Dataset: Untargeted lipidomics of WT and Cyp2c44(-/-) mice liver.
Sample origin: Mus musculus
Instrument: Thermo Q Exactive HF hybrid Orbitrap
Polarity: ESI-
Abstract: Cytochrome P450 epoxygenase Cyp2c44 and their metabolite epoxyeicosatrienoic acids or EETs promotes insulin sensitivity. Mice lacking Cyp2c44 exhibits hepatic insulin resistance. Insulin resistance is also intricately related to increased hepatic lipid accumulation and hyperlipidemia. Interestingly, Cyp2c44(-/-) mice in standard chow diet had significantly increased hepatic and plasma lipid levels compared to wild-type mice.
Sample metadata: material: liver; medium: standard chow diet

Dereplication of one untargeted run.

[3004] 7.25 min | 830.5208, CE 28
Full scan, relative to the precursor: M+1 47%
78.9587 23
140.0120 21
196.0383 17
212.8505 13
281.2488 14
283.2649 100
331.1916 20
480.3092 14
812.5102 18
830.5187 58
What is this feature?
C43H77NO12P-; most likely C43H78NO12P as [M-H]-. No structure assigned.
Peak formulas, by exact mass: 78.9587 = O3P-; 140.0120 = C2H7NO4P-; 196.0383 = C5H11NO5P-; 281.2488 = C18H33O2-; 283.2649 = C18H35O2-; 331.1916 = C20H27O4-; 480.3092 = C23H47NO7P-; 812.5102 = C43H75NO11P- (H2O lost); 830.5187 = C43H77NO12P- precursor

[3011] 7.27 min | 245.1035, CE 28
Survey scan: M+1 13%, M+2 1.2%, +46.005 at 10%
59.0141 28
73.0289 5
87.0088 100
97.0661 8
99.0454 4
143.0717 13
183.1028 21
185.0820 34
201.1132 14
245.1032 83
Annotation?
Ion formula C11H17O6-; adduct and structure open.
Peak formulas, by exact mass: 59.0141 = C2H3O2-; 73.0289 = C3H5O2-; 87.0088 = C3H3O3-; 97.0661 = C6H9O-; 99.0454 = C5H7O2-; 143.0717 = C7H11O3-; 183.1028 = C10H15O3- (CH2O3 lost); 185.0820 = C9H13O4- (C2H4O2 lost); 201.1132 = C10H17O4- (CO2 lost); 245.1032 = C11H17O6- precursor

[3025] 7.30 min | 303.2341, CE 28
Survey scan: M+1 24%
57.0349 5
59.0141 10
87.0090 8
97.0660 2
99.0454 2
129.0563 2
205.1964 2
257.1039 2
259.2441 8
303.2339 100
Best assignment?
Ion formula C20H31O2-; adduct and structure open. May be an in-source fragment.
Peak formulas, by exact mass: 57.0349 = C3H5O-; 59.0141 = C2H3O2-; 97.0660 = C6H9O-; 99.0454 = C5H7O2-; 205.1964 = C15H25- (C5H6O2 lost); 259.2441 = C19H31- (CO2 lost); 303.2339 = C20H31O2- precursor

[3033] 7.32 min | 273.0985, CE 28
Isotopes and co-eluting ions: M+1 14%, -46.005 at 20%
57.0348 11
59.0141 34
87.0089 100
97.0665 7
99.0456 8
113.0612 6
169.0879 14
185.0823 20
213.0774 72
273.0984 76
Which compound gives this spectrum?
Ion formula C12H17O7-; adduct and structure open.
Peak formulas, by exact mass: 57.0348 = C3H5O-; 59.0141 = C2H3O2-; 87.0089 = C3H3O3-; 97.0665 = C6H9O-; 99.0456 = C5H7O2-; 113.0612 = C6H9O2-; 169.0879 = C9H13O3-; 185.0823 = C9H13O4- (C3H4O3 lost); 213.0774 = C10H13O5- (C2H4O2 lost); 273.0984 = C12H17O7- precursor

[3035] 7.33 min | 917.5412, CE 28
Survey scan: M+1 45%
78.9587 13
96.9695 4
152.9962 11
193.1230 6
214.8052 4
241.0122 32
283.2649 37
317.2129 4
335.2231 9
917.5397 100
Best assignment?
C47H82O15P-; most likely C47H83O15P as [M-H]-. No structure assigned. Likely class: Glycerophospholipids.
Peak formulas, by exact mass: 78.9587 = O3P-; 96.9695 = H2O4P-; 152.9962 = C3H6O5P-; 193.1230 = C12H17O2-; 241.0122 = C6H10O8P-; 283.2649 = C18H35O2-; 317.2129 = C20H29O3-; 335.2231 = C20H31O4-; 917.5397 = C47H82O15P- precursor

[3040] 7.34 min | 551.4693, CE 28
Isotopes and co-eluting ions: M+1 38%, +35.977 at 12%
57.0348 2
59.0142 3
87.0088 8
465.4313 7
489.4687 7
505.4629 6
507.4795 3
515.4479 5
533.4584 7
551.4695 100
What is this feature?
Ion formula C34H63O5-; adduct and structure open.
Peak formulas, by exact mass: 57.0348 = C3H5O-; 59.0142 = C2H3O2-; 87.0088 = C3H3O3-; 465.4313 = C30H57O3- (C4H6O2 lost); 489.4687 = C33H61O2- (CH2O3 lost); 505.4629 = C33H61O3- (CH2O2 lost); 507.4795 = C33H63O3- (CO2 lost); 515.4479 = C34H59O3- (2 H2O lost); 533.4584 = C34H61O4- (H2O lost); 551.4695 = C34H63O5- precursor

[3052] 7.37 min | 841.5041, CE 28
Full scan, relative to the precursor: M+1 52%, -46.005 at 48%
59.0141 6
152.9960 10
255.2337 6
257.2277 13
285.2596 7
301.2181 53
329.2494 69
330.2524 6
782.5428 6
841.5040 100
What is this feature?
Fragments are those of a phosphatidylglycerol (or its isomer BMP). Mass fits PG 20:5_22:5, C48H75O10P, as [M-H]-. Double-bond positions are not determined.
Peak formulas, by exact mass: 59.0141 = C2H3O2-; 152.9960 = C3H6O5P-; 255.2337 = C16H31O2-; 257.2277 = C19H29-; 285.2596 = C21H33-; 301.2181 = C20H29O2-; 329.2494 = C22H33O2-; 841.5040 = C48H74O10P- precursor

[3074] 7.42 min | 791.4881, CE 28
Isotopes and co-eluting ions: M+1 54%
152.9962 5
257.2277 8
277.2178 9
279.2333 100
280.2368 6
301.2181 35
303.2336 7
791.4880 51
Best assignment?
PG 18:2_20:5, C44H73O10P, [M-H]-; phosphatidylglycerol (or its isomer BMP) by its class-specific fragments.
Peak formulas, by exact mass: 152.9962 = C3H6O5P-; 257.2277 = C19H29-; 277.2178 = C18H29O2-; 279.2333 = C18H31O2-; 301.2181 = C20H29O2-; 303.2336 = C20H31O2-; 791.4880 = C44H72O10P- precursor

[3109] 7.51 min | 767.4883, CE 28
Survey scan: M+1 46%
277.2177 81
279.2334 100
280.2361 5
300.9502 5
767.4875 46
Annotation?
Lipid: PG 18:2_18:3 (C42H73O10P, [M-H]-). Chain lengths come from the fragments; sn-positions and double-bond positions are open.
Peak formulas, by exact mass: 277.2177 = C18H29O2-; 279.2334 = C18H31O2-; 767.4875 = C42H72O10P- precursor

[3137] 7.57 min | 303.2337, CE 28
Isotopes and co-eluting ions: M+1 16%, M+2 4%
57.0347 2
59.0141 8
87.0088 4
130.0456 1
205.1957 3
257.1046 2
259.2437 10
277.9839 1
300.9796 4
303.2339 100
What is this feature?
Ion formula C20H31O2-; adduct and structure open. May be an in-source fragment.
Peak formulas, by exact mass: 57.0347 = C3H5O-; 59.0141 = C2H3O2-; 205.1957 = C15H25- (C5H6O2 lost); 259.2437 = C19H31- (CO2 lost); 303.2339 = C20H31O2- precursor

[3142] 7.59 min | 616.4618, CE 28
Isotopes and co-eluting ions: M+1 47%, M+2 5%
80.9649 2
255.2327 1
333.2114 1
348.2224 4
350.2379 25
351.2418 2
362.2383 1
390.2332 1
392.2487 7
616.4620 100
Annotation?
Formula only (level 4): C34H67NO6S, [M-H]-.
Peak formulas, by exact mass: 80.9649 = HO3S-; 255.2327 = C16H31O2-; 333.2114 = C17H33O4S-; 348.2224 = C17H34NO4S-; 350.2379 = C17H36NO4S-; 362.2383 = C18H36NO4S-; 390.2332 = C19H36NO5S-; 392.2487 = C19H38NO5S-; 616.4620 = C34H66NO6S- precursor

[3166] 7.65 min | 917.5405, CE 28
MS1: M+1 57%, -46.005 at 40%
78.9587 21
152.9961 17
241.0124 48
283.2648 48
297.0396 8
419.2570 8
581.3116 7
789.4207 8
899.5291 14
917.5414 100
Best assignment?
Ion formula C47H82O15P-; adduct and structure open. Likely class: Glycerophospholipids.
Peak formulas, by exact mass: 78.9587 = O3P-; 152.9961 = C3H6O5P-; 241.0124 = C6H10O8P-; 283.2648 = C18H35O2-; 297.0396 = C9H14O9P-; 419.2570 = C21H40O6P-; 581.3116 = C27H50O11P-; 789.4207 = C39H66O14P-; 899.5291 = C47H80O14P- (H2O lost); 917.5414 = C47H82O15P- precursor

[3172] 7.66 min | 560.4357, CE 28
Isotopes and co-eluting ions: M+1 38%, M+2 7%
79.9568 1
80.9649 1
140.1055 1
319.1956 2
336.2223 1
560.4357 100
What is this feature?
C31H62NO5S-; most likely C31H63NO5S as [M-H]-. No structure assigned. Likely class: Fatty Acyls.
Ranked candidates for C31H63NO5S [M-H]-: 3-hydroxy-2-(pentadecanoylamino)hexadecane-1-sulfonic acid, CCCCCCCCCCCCCCC(=O)NC(CS(=O)(=O)O)C(O)CCCCCCCCCCCCC 0.30; CC(C)CCCCCCCCCCCC(=O)NC(CS(=O)(=O)O)C(O)CCCCCCCCCCC(C)C (in silico) 0.03; not listed 0.67
Peak formulas, by exact mass: 80.9649 = HO3S-; 319.1956 = C16H31O4S-; 336.2223 = C16H34NO4S-; 560.4357 = C31H62NO5S- precursor

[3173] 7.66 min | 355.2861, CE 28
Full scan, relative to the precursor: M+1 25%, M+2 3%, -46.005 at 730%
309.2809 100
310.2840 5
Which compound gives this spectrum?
Ion formula C21H39O4-; adduct and structure open.
Peak formulas, by exact mass: 309.2809 = C20H37O2- (CH2O2 lost)

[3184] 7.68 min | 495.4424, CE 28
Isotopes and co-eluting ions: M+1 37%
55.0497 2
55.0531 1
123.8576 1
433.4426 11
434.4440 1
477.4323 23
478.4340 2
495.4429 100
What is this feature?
C31H59O4-; most likely C31H60O4 as [M-H]-. No structure assigned. Likely class: Fatty Acyls.
Peak formulas, by exact mass: 433.4426 = C30H57O- (CH2O3 lost); 477.4323 = C31H57O3- (H2O lost); 495.4429 = C31H59O4- precursor

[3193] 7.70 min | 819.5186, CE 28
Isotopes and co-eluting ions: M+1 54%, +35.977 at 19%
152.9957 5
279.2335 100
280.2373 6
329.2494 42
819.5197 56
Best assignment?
Lipid: PG 18:2_22:5 (C46H77O10P, [M-H]-).
Peak formulas, by exact mass: 152.9957 = C3H6O5P-; 279.2335 = C18H31O2-; 329.2494 = C22H33O2-; 819.5197 = C46H76O10P- precursor

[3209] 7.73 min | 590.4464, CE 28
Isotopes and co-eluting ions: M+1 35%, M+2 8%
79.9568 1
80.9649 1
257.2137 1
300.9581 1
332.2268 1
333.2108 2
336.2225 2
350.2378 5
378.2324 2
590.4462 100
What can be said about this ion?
Ion formula C32H64NO6S-; adduct and structure open. Likely class: Fatty Acyls.
Peak formulas, by exact mass: 80.9649 = HO3S-; 257.2137 = C15H29O3-; 332.2268 = C17H34NO3S-; 333.2108 = C17H33O4S-; 336.2225 = C16H34NO4S-; 350.2378 = C17H36NO4S-; 378.2324 = C18H36NO5S-; 590.4462 = C32H64NO6S- precursor

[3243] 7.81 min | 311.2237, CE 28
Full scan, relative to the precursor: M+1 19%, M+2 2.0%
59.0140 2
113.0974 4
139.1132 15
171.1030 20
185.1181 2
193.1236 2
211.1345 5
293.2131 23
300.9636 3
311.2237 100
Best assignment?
Ion formula C18H31O4-; adduct and structure open. Likely class: Fatty Acyls.
Peak formulas, by exact mass: 59.0140 = C2H3O2-; 113.0974 = C7H13O-; 139.1132 = C9H15O-; 171.1030 = C9H15O3-; 185.1181 = C10H17O3-; 193.1236 = C12H17O2-; 211.1345 = C12H19O3-; 293.2131 = C18H29O3- (H2O lost); 311.2237 = C18H31O4- precursor

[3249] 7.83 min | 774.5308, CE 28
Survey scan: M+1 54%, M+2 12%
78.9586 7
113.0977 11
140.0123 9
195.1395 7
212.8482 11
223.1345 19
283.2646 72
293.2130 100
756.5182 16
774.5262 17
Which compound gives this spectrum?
C41H77NO10P-; most likely C41H78NO10P as [M-H]-. No structure assigned. Likely class: Glycerophospholipids.
Peak formulas, by exact mass: 78.9586 = O3P-; 113.0977 = C7H13O-; 140.0123 = C2H7NO4P-; 195.1395 = C12H19O2-; 223.1345 = C13H19O3-; 283.2646 = C18H35O2-; 293.2130 = C18H29O3-; 756.5182 = C41H75NO9P- (H2O lost); 774.5262 = C41H77NO10P- precursor

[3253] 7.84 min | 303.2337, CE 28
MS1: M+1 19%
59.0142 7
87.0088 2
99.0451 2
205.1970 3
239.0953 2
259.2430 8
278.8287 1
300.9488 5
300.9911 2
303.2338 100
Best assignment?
Ion formula C20H31O2-; adduct and structure open. May be an in-source fragment.
Peak formulas, by exact mass: 59.0142 = C2H3O2-; 99.0451 = C5H7O2-; 205.1970 = C15H25- (C5H6O2 lost); 259.2430 = C19H31- (CO2 lost); 303.2338 = C20H31O2- precursor

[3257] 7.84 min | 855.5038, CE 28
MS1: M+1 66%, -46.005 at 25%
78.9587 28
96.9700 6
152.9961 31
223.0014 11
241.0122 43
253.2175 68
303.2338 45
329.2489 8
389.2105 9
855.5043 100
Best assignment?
Fragments are those of a phosphatidylinositol. Mass fits PI 16:1_20:4, C45H77O13P, as [M-H]-. Chain lengths come from the fragments; sn-positions and double-bond positions are open.
Peak formulas, by exact mass: 78.9587 = O3P-; 96.9700 = H2O4P-; 152.9961 = C3H6O5P-; 223.0014 = C6H8O7P-; 241.0122 = C6H10O8P-; 253.2175 = C16H29O2-; 303.2338 = C20H31O2-; 329.2489 = C22H33O2-; 389.2105 = C19H34O6P-; 855.5043 = C45H76O13P- precursor

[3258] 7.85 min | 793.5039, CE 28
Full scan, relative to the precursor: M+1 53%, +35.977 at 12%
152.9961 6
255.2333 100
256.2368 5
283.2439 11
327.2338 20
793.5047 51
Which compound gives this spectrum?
Level 3: PG 16:0_22:6 | C44H75O10P | [M-H]-. Double-bond positions are not determined.
Peak formulas, by exact mass: 152.9961 = C3H6O5P-; 255.2333 = C16H31O2-; 283.2439 = C21H31-; 327.2338 = C22H31O2-; 793.5047 = C44H74O10P- precursor

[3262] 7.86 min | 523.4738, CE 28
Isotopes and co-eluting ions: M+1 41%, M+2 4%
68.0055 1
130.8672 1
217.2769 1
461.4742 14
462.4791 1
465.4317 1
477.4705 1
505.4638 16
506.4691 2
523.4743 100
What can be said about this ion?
Ion formula C33H63O4-; adduct and structure open. Likely class: Fatty Acyls.
Peak formulas, by exact mass: 461.4742 = C32H61O- (CH2O3 lost); 465.4317 = C30H57O3- (C3H6O lost); 505.4638 = C33H61O3- (H2O lost); 523.4743 = C33H63O4- precursor

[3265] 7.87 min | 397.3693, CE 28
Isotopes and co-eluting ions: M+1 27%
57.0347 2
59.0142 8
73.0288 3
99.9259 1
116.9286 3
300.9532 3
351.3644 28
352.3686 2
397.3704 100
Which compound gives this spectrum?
Ion formula C25H49O3-; adduct and structure open. Likely class: Fatty Acyls.
Peak formulas, by exact mass: 57.0347 = C3H5O-; 59.0142 = C2H3O2-; 73.0288 = C3H5O2-; 351.3644 = C24H47O- (CH2O2 lost); 397.3704 = C25H49O3- precursor

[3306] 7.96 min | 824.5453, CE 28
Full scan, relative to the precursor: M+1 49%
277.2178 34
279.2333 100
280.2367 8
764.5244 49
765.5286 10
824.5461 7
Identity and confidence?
Fragments are those of a phosphatidylcholine. Mass fits PC 18:2_18:3, C44H78NO8P, as [M+HCOO]-.
Peak formulas, by exact mass: 277.2178 = C18H29O2-; 279.2333 = C18H31O2-; 764.5244 = C43H75NO8P- (C2H4O2 lost); 824.5461 = C45H79NO10P- precursor

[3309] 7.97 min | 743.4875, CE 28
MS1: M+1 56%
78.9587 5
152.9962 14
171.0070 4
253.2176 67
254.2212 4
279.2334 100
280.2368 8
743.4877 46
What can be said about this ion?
Level 3: PG 16:1_18:2 | C40H73O10P | [M-H]-. Double-bond positions are not determined.
Peak formulas, by exact mass: 78.9587 = O3P-; 152.9962 = C3H6O5P-; 171.0070 = C3H8O6P-; 253.2176 = C16H29O2-; 279.2334 = C18H31O2-; 743.4877 = C40H72O10P- precursor

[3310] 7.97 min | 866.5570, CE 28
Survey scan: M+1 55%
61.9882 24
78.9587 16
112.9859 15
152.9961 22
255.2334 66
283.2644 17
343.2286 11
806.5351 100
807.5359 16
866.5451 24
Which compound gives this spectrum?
Ion formula C47H81NO11P-; adduct and structure open. Likely class: Glycerophospholipids.
Peak formulas, by exact mass: 78.9587 = O3P-; 152.9961 = C3H6O5P-; 255.2334 = C16H31O2-; 283.2644 = C18H35O2-; 343.2286 = C22H31O3-; 806.5351 = C45H77NO9P- (C2H4O2 lost)

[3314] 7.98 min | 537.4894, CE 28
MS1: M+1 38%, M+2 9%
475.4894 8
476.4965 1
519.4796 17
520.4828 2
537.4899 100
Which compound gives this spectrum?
C34H65O4-; most likely C34H66O4 as [M-H]-. No structure assigned. Likely class: Fatty Acyls.
Peak formulas, by exact mass: 475.4894 = C33H63O- (CH2O3 lost); 519.4796 = C34H63O3- (H2O lost); 537.4899 = C34H65O4- precursor

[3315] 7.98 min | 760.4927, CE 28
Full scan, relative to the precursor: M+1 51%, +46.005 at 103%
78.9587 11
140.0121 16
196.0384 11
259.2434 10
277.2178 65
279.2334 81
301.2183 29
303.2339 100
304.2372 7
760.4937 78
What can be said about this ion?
Level 3: PE 38:7 | C43H72NO8P | [M-H]-. Only the total of carbons and double bonds is known.
Peak formulas, by exact mass: 78.9587 = O3P-; 140.0121 = C2H7NO4P-; 196.0384 = C5H11NO5P-; 259.2434 = C19H31-; 277.2178 = C18H29O2-; 279.2334 = C18H31O2-; 301.2183 = C20H29O2-; 303.2339 = C20H31O2-; 760.4937 = C43H71NO8P- precursor

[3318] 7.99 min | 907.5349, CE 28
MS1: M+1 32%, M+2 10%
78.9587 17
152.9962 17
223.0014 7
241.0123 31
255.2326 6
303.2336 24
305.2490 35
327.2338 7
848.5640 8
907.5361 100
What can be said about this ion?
Head-group and chain ions give phosphatidylinositol: PI 20:3_20:4, C49H81O13P, [M-H]-. Double-bond positions are not determined.
Peak formulas, by exact mass: 78.9587 = O3P-; 152.9962 = C3H6O5P-; 223.0014 = C6H8O7P-; 241.0123 = C6H10O8P-; 255.2326 = C16H31O2-; 303.2336 = C20H31O2-; 305.2490 = C20H33O2-; 327.2338 = C22H31O2-; 907.5361 = C49H80O13P- precursor

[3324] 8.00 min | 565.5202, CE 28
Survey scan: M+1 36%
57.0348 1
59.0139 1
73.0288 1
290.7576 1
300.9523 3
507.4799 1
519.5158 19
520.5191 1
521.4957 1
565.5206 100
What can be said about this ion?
Ion formula C36H69O4-; adduct and structure open. Likely class: Fatty Acyls.
Peak formulas, by exact mass: 57.0348 = C3H5O-; 59.0139 = C2H3O2-; 73.0288 = C3H5O2-; 507.4799 = C33H63O3- (C3H6O lost); 519.5158 = C35H67O2- (CH2O2 lost); 521.4957 = C34H65O3- (C2H4O lost); 565.5206 = C36H69O4- precursor

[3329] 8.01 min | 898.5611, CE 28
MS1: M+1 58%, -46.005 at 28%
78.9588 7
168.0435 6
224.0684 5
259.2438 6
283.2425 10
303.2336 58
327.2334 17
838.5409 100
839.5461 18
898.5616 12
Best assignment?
Head-group and chain ions give phosphatidylcholine: PC 20:4_22:6, C50H80NO8P, [M+HCOO]-.
Peak formulas, by exact mass: 78.9588 = O3P-; 168.0435 = C4H11NO4P-; 259.2438 = C19H31-; 283.2425 = C21H31-; 303.2336 = C20H31O2-; 327.2334 = C22H31O2-; 838.5409 = C49H77NO8P- (C2H4O2 lost); 898.5616 = C51H81NO10P- precursor

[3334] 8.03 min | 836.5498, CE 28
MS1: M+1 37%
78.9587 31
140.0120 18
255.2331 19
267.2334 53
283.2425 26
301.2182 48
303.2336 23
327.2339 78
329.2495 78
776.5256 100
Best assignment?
Fragments are those of a phosphatidylcholine. Mass fits PC 37:6, C45H78NO8P, as [M+HCOO]-. Sum composition; the individual chains are not resolved.
Peak formulas, by exact mass: 78.9587 = O3P-; 140.0120 = C2H7NO4P-; 255.2331 = C16H31O2-; 267.2334 = C17H31O2-; 283.2425 = C21H31-; 301.2182 = C20H29O2-; 303.2336 = C20H31O2-; 327.2339 = C22H31O2-; 329.2495 = C22H33O2-; 776.5256 = C44H75NO8P- (C2H4O2 lost)

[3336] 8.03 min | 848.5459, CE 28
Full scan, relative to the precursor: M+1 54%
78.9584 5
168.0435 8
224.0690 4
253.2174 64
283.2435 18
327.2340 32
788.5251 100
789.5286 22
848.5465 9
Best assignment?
Fragments are those of a phosphatidylcholine. Mass fits PC 16:1_22:6, C46H78NO8P, as [M+HCOO]-.
Peak formulas, by exact mass: 78.9584 = O3P-; 168.0435 = C4H11NO4P-; 224.0690 = C7H15NO5P-; 253.2174 = C16H29O2-; 283.2435 = C21H31-; 327.2340 = C22H31O2-; 788.5251 = C45H75NO8P- (C2H4O2 lost); 848.5465 = C47H79NO10P- precursor

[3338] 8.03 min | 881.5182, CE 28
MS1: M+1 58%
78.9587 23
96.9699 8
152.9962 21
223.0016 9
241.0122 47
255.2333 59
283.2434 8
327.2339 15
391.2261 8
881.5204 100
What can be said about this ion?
PI 38:6, C47H79O13P, [M-H]-; phosphatidylinositol by its class-specific fragments. Only the total of carbons and double bonds is known.
Peak formulas, by exact mass: 78.9587 = O3P-; 96.9699 = H2O4P-; 152.9962 = C3H6O5P-; 223.0016 = C6H8O7P-; 241.0122 = C6H10O8P-; 255.2333 = C16H31O2-; 283.2434 = C21H31-; 327.2339 = C22H31O2-; 391.2261 = C19H36O6P-; 881.5204 = C47H78O13P- precursor

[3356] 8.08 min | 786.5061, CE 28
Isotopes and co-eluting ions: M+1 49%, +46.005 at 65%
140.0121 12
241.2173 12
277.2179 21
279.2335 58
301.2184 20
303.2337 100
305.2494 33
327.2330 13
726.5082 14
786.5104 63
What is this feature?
Lipid: PE 20:4_20:4 (C45H74NO8P, [M-H]-).
Peak formulas, by exact mass: 140.0121 = C2H7NO4P-; 241.2173 = C15H29O2-; 277.2179 = C18H29O2-; 279.2335 = C18H31O2-; 301.2184 = C20H29O2-; 303.2337 = C20H31O2-; 305.2494 = C20H33O2-; 327.2330 = C22H31O2-; 786.5104 = C45H73NO8P- precursor

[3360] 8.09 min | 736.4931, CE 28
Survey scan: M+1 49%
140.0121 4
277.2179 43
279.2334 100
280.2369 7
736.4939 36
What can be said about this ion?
Level 3: PE 18:2_18:3 | C41H72NO8P | [M-H]-. Chain lengths come from the fragments; sn-positions and double-bond positions are open.
Peak formulas, by exact mass: 140.0121 = C2H7NO4P-; 277.2179 = C18H29O2-; 279.2334 = C18H31O2-; 736.4939 = C41H71NO8P- precursor

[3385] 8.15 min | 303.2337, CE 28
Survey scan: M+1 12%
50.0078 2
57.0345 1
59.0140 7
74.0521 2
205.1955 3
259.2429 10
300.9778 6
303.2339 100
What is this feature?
Ion formula C20H31O2-; adduct and structure open. Likely class: Fatty Acyls. May be an in-source fragment.
Peak formulas, by exact mass: 57.0345 = C3H5O-; 59.0140 = C2H3O2-; 259.2429 = C19H31- (CO2 lost); 303.2339 = C20H31O2- precursor
